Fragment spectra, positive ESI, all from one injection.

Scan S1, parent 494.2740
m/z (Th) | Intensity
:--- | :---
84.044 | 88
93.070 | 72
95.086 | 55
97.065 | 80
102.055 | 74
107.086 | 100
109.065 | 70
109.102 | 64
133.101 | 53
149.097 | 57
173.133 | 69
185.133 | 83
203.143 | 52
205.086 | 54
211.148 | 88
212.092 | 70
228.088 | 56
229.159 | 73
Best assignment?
Assigned ions: 211.148 C16H19+, 107.086 C8H11+, 84.044 C4H6NO+. The ion is C26H40NO8+. (p = 0.99). RT 15.8 min.

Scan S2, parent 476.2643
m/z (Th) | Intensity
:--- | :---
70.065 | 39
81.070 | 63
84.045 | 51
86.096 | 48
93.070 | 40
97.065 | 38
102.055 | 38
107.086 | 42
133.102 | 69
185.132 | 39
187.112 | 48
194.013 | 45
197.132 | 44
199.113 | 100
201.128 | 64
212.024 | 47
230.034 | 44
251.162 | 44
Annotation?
The ion is C26H38NO7+. This ion alone may not settle the call. (p = 0.91). RT 15.8 min.

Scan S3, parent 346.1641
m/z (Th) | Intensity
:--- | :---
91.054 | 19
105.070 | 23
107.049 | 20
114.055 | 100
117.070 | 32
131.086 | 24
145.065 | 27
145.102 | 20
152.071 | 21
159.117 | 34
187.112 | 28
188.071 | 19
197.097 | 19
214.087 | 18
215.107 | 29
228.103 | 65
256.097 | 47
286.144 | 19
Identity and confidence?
Assigned ions: 228.103 C14H14NO2+, 114.055 C5H8NO2+. The ion is C19H24NO5+. (p = 1.00). RT 16.0 min.

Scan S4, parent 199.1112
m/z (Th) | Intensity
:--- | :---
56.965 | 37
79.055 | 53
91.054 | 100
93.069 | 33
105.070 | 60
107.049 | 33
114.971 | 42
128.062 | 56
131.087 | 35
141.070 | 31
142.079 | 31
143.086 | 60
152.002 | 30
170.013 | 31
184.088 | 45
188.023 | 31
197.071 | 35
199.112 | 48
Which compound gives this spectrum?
Fragment formulas: 143.086 C11H11+, 91.054 C7H7+. The ion is C14H15O+. (p = 0.99). RT 16.0 min.

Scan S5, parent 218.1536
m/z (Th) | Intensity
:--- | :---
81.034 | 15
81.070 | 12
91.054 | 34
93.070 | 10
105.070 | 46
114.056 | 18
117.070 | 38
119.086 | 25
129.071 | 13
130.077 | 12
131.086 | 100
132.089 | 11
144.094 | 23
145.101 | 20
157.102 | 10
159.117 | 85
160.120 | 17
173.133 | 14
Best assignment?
Assigned ions: 159.117 C12H15+, 131.086 C10H11+, 117.070 C9H9+, 105.070 C8H9+. The ion is C14H20NO+. (p = 0.98). RT 16.1 min.

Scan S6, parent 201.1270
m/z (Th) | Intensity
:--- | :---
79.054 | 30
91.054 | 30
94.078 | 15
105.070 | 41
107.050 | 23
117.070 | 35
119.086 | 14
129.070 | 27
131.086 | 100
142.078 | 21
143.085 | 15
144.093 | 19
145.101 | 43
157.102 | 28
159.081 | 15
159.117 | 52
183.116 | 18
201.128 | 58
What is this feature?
Assigned ions: 159.117 C12H15+, 145.101 C11H13+, 131.086 C10H11+, 117.070 C9H9+, 105.070 C8H9+, 79.054 C6H7+. The ion is C14H17O+. (p = 0.99). RT 16.2 min.

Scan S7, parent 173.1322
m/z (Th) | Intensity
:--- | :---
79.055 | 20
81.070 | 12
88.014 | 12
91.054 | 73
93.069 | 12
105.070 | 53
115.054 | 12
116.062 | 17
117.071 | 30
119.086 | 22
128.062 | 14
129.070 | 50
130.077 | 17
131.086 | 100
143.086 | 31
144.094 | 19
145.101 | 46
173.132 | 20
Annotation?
Main product ions: 131.086 C10H11+, 91.054 C7H7+. The ion is C13H17+. (p = 0.96). RT 16.3 min.

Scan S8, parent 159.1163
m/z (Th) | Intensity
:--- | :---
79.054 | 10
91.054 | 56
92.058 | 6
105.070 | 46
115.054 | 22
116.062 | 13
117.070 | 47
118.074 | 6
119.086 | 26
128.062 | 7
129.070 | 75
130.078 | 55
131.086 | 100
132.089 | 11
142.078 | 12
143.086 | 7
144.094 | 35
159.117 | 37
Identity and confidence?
Fragments: 131.086 C10H11+, 129.070 C10H9+, 91.054 C7H7+. The ion is C12H15+. (p = 0.99). RT 16.3 min.

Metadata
Sample origin: Streptomyces
Acquired on: maXis
Preparation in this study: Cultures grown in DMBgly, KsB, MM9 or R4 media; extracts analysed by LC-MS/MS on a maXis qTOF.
This injection: strain: DH12; medium: R4
Project: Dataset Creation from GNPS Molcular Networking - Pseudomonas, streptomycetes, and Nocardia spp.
